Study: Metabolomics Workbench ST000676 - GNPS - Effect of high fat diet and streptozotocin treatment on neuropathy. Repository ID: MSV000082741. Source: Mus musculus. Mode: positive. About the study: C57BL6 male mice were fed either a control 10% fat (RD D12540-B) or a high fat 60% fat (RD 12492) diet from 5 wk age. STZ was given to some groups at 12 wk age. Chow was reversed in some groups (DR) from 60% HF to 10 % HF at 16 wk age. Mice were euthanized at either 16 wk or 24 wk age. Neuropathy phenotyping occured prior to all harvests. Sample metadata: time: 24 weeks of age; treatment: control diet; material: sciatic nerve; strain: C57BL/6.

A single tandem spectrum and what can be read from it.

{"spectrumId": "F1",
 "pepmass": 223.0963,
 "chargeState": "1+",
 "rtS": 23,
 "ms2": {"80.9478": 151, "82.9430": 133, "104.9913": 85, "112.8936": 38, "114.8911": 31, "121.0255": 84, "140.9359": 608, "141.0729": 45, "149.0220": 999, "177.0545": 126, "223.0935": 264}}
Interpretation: Likely formula C12H14O4 ([M+H]+, ion C12H15O4+). Confidence 0.90.
Chance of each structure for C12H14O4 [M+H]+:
  Diethyl phthalate, CCOC(=O)c1ccccc1C(=O)OCC (28%)
  Monobutyl phthalate, CCCCOC(=O)c1ccccc1C(=O)O (20%)
  something else (52%)
Fragment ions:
  m/z 149.0220 C8H5O3+
  m/z 177.0545 C10H9O3+
  m/z 223.0935 precursor
